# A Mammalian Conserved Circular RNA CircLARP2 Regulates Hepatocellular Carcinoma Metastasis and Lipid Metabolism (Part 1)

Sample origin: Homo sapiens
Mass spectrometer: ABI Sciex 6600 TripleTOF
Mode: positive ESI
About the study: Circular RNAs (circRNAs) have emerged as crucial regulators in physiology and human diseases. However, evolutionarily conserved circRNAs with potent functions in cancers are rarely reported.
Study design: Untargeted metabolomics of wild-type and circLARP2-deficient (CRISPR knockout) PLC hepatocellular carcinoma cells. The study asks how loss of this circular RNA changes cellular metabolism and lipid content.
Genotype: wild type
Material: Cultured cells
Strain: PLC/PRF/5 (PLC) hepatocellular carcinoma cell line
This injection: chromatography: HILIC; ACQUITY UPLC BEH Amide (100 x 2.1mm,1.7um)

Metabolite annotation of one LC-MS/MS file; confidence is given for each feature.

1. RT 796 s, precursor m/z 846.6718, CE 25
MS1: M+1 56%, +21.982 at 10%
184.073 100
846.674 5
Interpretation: Composition C49H94NNaO6P+; not identified further. This ion alone may not settle the call.

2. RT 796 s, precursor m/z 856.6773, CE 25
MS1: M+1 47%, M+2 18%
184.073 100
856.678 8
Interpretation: Likely formula C49H94NO8P ([M+H]+, ion C49H95NO8P+). Likely class: Glycerophospholipids.

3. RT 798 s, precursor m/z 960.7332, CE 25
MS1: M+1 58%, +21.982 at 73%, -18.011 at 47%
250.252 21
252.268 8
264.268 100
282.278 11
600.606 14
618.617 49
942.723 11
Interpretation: Likely formula C53H101NO13 ([M+H]+, ion C53H102NO13+). Likely class: Sphingolipids.

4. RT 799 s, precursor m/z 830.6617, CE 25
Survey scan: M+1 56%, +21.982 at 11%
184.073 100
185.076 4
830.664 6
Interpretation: phosphatidylcholine; PC 39:1; C47H92NO8P; [M+H]+. Only the total of carbons and double bonds is known.

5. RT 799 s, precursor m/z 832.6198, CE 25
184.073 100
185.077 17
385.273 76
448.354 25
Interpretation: Composition C49H87NO7P+; not identified further. Likely class: Glycerophospholipids.

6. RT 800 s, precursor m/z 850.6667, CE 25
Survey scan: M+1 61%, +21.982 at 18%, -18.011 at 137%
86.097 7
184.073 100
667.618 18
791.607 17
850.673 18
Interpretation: [M+H]+ of PC O-42:5, C50H92NO7P.

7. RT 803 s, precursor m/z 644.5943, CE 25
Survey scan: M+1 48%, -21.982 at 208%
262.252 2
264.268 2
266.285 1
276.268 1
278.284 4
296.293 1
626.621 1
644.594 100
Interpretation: [M+Na]+ of Cer 40:1;O2, C40H79NO3. This ion alone may not settle the call.

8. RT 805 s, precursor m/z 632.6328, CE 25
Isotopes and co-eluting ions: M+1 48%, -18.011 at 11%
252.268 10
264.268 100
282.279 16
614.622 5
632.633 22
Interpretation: Composition C42H82NO2+; not identified further. Likely class: Sphingolipids.

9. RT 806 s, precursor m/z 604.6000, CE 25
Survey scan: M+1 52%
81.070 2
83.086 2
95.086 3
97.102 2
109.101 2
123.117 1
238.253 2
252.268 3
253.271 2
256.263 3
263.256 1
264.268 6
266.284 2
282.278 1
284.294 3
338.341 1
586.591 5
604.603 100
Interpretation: Composition C40H78NO2+; not identified further. Likely class: Sphingolipids.

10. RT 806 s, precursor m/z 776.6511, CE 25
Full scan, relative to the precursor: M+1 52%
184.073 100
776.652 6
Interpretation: Likely formula C44H90NO7P ([M+H]+, ion C44H91NO7P+). Likely class: Glycerophospholipids.

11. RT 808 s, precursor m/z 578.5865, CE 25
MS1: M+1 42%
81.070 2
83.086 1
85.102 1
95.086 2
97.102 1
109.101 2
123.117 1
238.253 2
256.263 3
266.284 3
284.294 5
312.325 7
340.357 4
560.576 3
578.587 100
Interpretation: Composition C38H76NO2+; not identified further. Likely class: Sphingolipids.

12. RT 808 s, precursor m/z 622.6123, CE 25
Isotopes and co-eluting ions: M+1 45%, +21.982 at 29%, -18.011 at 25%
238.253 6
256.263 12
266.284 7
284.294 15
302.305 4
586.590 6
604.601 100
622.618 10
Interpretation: Likely formula C40H79NO3 ([M+H]+, ion C40H80NO3+). Likely class: Sphingolipids.

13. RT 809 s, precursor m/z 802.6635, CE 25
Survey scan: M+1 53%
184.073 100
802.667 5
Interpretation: Lipid: PC O-38:1 (C46H92NO7P, [M+H]+). Only the total of carbons and double bonds is known.

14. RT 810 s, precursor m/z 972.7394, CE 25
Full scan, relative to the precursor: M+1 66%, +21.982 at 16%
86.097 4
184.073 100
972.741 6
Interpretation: Likely formula C58H102NO8P ([M+H]+, ion C58H103NO8P+). Likely class: Glycerophospholipids.

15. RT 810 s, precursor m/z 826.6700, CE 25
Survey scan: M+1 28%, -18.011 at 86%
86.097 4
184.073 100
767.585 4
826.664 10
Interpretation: Level 3: PC O-40:3 | C48H92NO7P | [M+H]+. Only the total of carbons and double bonds is known.

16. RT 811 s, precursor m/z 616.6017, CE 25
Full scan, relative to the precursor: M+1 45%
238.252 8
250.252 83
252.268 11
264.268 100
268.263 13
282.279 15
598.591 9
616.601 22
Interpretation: Composition C41H78NO2+; not identified further. Likely class: Sphingolipids.

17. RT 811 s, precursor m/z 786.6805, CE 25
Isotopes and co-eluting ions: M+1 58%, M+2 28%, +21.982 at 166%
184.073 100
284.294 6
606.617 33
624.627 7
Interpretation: Lipid HexCer 40:0;O2 (C46H91NO8, [M+H]+), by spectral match. Only the total of carbons and double bonds is known.

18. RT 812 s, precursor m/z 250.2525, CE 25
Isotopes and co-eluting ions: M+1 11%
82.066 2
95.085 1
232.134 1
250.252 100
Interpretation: Composition C17H32N+; not identified further. May be an in-source fragment.

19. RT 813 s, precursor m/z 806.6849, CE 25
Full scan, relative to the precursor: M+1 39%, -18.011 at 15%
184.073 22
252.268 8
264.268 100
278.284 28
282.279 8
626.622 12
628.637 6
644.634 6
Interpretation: Likely formula C49H93NO8 ([M+H-H2O]+, ion C49H92NO7+).

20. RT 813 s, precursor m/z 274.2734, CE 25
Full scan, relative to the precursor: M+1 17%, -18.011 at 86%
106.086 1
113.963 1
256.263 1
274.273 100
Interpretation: Composition C16H36NO2+; not identified further.
Possible structures (probability): Palmitic acid, CCCCCCCCCCCCCCCC(=O)O as [M+NH4]+: 30%; Lauryldiethanolamine, CCCCCCCCCCCCN(CCO)CCO as [M+H]+: 5%; none of these: 65%
